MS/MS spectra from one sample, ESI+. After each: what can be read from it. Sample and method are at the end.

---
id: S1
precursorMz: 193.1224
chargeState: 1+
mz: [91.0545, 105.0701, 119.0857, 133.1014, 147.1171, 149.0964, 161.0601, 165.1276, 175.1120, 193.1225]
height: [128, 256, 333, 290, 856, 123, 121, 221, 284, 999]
annotation: ["C7H7+", "C8H9+ loss of C4H8O2", "C9H11+ loss of C3H6O2", "C10H13+ loss of C2H4O2", "C11H15+ loss of CH2O2", "C10H13O+ loss of C2H4O", null, "C11H17O+ loss of CO", "C12H15O+ loss of H2O", "C12H17O2+ (precursor)"]
Result: The ion is C12H17O2+. Confidence 1.00. Retention time: 505 s.

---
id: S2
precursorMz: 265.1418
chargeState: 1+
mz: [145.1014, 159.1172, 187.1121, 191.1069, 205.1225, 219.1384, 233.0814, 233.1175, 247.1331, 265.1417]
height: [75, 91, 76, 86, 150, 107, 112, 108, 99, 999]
annotation: ["C11H13+", "C12H15+", "C13H15O+ loss of H7NaO3", "C12H15O2+ loss of CH7NaO2", "C13H17O2+ loss of H5NaO2", null, null, null, null, "C13H22NaO4+ (precursor)"]
Result: The ion is C13H22NaO4+. This ion alone may not settle the call. Confidence 0.92. Retention time: 506 s.

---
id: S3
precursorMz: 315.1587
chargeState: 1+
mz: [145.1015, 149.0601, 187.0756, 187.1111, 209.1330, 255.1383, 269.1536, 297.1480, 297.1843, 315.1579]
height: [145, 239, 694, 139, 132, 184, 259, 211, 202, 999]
annotation: ["C11H13+", "C9H9O2+", "C12H11O2+", "C13H15O+", "C16H17+", "C17H19O2+ loss of C2H4O2", "C18H21O2+ loss of CH2O2", "C19H21O3+ loss of H2O", null, "C19H23O4+ (precursor)"]
Result: The ion is C19H23O4+. Confidence 1.00. Retention time: 506 s.

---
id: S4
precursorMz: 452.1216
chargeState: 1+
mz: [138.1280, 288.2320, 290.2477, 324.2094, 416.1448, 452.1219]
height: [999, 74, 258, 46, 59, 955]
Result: Unassigned. Retention time: 507 s.

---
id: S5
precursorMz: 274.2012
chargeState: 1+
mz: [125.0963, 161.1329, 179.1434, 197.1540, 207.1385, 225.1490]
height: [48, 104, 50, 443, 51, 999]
annotation: ["C8H13O+", "C12H17+", "C12H19O+ loss of C2H9NO3", "C12H21O2+ loss of C2H7NO2", "C13H19O2+ loss of CH9NO2", "C13H21O3+ loss of CH7NO"]
Result: The ion is C14H28NO4+. Confidence 1.00. Retention time: 507 s.

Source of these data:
Source given for the study: environmental samples
Mass spectrometer: Q-Exactive
Preparation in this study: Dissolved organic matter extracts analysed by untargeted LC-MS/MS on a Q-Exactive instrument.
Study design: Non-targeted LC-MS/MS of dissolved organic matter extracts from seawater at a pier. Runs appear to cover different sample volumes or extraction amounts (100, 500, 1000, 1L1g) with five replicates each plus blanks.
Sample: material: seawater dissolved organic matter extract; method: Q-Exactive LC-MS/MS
Study: DOM Scripps Pier - 02162016
